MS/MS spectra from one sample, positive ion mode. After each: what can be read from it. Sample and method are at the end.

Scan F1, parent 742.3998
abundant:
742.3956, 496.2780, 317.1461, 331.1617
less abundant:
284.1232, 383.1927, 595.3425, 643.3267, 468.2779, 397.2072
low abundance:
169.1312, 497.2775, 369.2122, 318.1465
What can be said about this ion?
Likely formula C33H55N7O12 ([M+H]+, ion C33H56N7O12+). RT 196 s.
Peak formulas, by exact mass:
- m/z 742.3956 C33H56N7O12+ (precursor)
- m/z 643.3267 C28H47N6O11+ (C5H9NO lost)
- m/z 497.2775 C20H41N4O10+
- m/z 496.2780 C23H38N5O7+
Possible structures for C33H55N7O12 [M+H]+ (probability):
- CCC(C)C(NC(=O)C(CCC(=O)O)NC(=O)CNC(=O)C1CCCN1C(=O)C(N)C(C)C)C(=O)NC(C(=O)NC(CCC(=O)O)C(=O)O)C(C)C 29%
- none of these 71%

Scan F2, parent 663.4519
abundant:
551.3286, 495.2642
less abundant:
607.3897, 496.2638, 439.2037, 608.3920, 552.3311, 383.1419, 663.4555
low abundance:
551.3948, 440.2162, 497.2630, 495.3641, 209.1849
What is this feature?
Level 3: C42H63O4P | [M+H]+ | Tris(2,4-di-tert-butylphenyl)phosphate or isomer | CC(C)(C)c1ccc(OP(=O)(Oc2ccc(C(C)(C)C)cc2C(C)(C)C)Oc2ccc(C(C)(C)C)cc2C(C)(C)C)c(C(C)(C)C)c1. Class: Organic phosphoric acids and derivatives. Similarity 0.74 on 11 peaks. RT 532 s.
Peak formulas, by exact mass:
- m/z 663.4555 C42H64O4P+ (precursor)
- m/z 607.3897 C38H56O4P+ (C4H8 lost)
- m/z 551.3286 C34H48O4P+
- m/z 495.2642 C30H40O4P+
- m/z 439.2037 C26H32O4P+
- m/z 383.1419 C22H24O4P+

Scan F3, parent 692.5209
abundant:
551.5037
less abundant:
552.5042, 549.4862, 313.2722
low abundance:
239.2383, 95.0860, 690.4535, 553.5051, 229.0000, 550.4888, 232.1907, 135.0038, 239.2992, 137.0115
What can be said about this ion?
[M+H]+ of PE 32:0, C37H74NO8P (rule-based lipid annotation). RT 560 s.
Peak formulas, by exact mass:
- m/z 551.5037 C35H67O4+
- m/z 549.4862 C35H65O4+
- m/z 313.2722 C19H37O3+
- m/z 232.1907 C12H26NO3+
- m/z 95.0860 C7H11+

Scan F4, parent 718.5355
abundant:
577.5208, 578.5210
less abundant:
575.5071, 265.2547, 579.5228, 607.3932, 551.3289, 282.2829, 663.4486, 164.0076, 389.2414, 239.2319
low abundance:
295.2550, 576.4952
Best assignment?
Lipid: PE 34:1 (C39H76NO8P, [M+H]+). Sum composition; the individual chains are not resolved. RT 576 s.
Peak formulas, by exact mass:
- m/z 578.5210 C33H73NO4P+
- m/z 577.5208 C37H69O4+
- m/z 576.4952 C36H66NO4+
- m/z 389.2414 C20H38O5P+

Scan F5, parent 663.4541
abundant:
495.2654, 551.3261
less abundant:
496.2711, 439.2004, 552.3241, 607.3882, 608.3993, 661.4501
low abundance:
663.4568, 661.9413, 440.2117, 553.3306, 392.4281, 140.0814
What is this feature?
Formula C42H63O4P, ion [M+H]+. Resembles Tris(2,4-di-tert-butylphenyl)phosphate (CC(C)(C)c1ccc(OP(=O)(Oc2ccc(C(C)(C)C)cc2C(C)(C)C)Oc2ccc(C(C)(C)C)cc2C(C)(C)C)c(C(C)(C)C)c1) but not peak for peak; possibly an isomer. Class: Organic acids and derivatives / Organic phosphoric acids and derivatives. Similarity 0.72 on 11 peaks. RT 597 s.
Peak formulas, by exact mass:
- m/z 663.4568 C42H64O4P+ (precursor)
- m/z 607.3882 C38H56O4P+ (C4H8 lost)
- m/z 551.3261 C34H48O4P+
- m/z 495.2654 C30H40O4P+
- m/z 439.2004 C26H32O4P+

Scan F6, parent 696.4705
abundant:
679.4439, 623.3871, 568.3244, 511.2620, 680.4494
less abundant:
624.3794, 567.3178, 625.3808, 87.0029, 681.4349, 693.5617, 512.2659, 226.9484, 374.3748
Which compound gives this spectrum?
C42H63N3NaO4+ fits the precursor and fragments; [M+Na]+ of C42H63N3O4. Structure not assigned. RT 702 s.
Peak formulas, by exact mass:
- m/z 679.4439 C42H60N2NaO4+ (NH3 lost)
- m/z 624.3794 C37H51N3NaO4+ (C5H12 lost)
- m/z 567.3178 C34H44N2NaO4+

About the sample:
Organism listed for the study: Homo sapiens
Instrument: maXis
Preparation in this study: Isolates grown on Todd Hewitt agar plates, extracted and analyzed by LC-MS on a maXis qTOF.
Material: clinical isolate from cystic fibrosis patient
Medium: Todd Hewitt agar
Dataset: CF Strains Todd Hewitt Agar
Repository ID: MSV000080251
